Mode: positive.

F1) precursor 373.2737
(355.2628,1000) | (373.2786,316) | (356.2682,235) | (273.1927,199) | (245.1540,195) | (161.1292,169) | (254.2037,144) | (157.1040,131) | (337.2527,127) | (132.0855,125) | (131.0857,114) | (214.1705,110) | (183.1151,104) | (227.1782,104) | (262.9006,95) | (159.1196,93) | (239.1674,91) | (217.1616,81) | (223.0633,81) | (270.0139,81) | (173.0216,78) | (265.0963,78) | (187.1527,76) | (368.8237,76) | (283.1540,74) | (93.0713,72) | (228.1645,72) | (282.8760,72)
The ion is C24H37O3+. Confidence 1.00. Retention 357 s.
Peaks: 131.0857 C10H11+; 214.1705 C16H22+•; 227.1782 C17H23+; 245.1540 C16H21O2+; 254.2037 C19H26+•; 337.2527 C24H33O+ (2 H2O lost); 355.2628 C24H35O2+ (H2O lost)

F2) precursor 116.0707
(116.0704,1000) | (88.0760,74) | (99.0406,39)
The ion is C5H10NO2+. Possibly formed in the source. Confidence 0.96. Retention 19 s.
Peaks: 88.0760 C4H10NO+ (CO lost); 116.0704 C5H10NO2+ precursor

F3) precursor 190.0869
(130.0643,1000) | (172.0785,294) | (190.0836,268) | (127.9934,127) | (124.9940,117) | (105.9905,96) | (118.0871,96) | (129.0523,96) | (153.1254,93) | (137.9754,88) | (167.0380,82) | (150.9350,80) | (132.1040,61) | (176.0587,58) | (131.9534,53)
Ion C11H12NO2+, likely [M+H]+ of C11H11NO2; structure open. Confidence 0.91. Retention 248 s.
Peaks: 130.0643 C9H8N+ (C2H4O2 lost)
Structure candidates for C11H11NO2 [M+H]+, most likely first: Indole-3-propionic acid, O=C(O)CCc1c[nH]c2ccccc12 0.39; none of these 0.61

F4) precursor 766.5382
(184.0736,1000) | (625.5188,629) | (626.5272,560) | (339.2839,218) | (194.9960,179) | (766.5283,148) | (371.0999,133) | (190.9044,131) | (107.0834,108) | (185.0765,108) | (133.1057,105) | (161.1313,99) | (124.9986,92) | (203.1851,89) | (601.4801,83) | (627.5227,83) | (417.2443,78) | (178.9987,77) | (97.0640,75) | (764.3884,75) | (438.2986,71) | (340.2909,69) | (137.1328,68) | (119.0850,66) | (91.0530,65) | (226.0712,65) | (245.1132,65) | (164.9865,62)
The ion is C43H77NO8P+. Confidence 1.00. Retention 814 s.
Peaks: 97.0640 C6H9O+; 119.0850 C9H11+; 137.1328 C10H17+; 184.0736 C5H15NO4P+; 226.0712 C10H12NO5+; 417.2443 C28H33O3+; 438.2986 C21H45NO6P+; 601.4801 C38H65O5+; 625.5188 C41H69O4+; 626.5272 C37H73NO4P+

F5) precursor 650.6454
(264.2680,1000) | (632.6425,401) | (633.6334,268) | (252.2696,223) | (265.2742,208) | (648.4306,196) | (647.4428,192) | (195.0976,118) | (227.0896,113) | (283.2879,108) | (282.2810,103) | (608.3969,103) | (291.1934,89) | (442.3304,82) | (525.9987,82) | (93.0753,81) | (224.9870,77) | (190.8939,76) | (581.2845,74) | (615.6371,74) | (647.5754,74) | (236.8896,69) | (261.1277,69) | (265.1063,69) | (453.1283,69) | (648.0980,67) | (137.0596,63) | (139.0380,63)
ceramide; Cer 18:1;O2/24:0; C42H83NO3; [M+H]+. Double-bond positions are not determined. Retention 831 s.
Peaks: 137.0596 C8H9O2+; 252.2696 C17H34N+; 264.2680 C18H34N+

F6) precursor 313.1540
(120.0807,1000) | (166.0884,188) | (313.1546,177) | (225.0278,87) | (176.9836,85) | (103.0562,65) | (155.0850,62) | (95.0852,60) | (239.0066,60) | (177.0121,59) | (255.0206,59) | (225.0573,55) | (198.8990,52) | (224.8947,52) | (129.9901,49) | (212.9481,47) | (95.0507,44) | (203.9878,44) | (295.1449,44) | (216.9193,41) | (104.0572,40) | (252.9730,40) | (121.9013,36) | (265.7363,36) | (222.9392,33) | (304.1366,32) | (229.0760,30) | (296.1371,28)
Ion C18H21N2O3+, likely [M+H]+ of C18H20N2O3; structure open. Likely class: Carboxylic acids and derivatives. Confidence 0.99. Retention 188 s.
Peaks: 95.0852 C7H11+; 120.0807 C8H10N+; 155.0850 C12H11+; 295.1449 C18H19N2O2+ (H2O lost); 313.1546 C18H21N2O3+ precursor
Structure candidates for C18H20N2O3 [M+H]+, most likely first: Phe-Phe, NC(Cc1ccccc1)C(=O)NC(Cc1ccccc1)C(=O)O 0.35; Cc1ccc(NC(=O)NC(Cc2ccccc2)C(=O)O)cc1C 0.07; none of these 0.58

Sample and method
Organism or sample type: Homo sapiens
Acquired on: maXis 4G
Preparation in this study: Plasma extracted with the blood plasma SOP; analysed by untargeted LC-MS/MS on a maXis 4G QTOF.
Material: blood plasma
Clinical group: healthy
Data set: Nobel twin study blood plasma
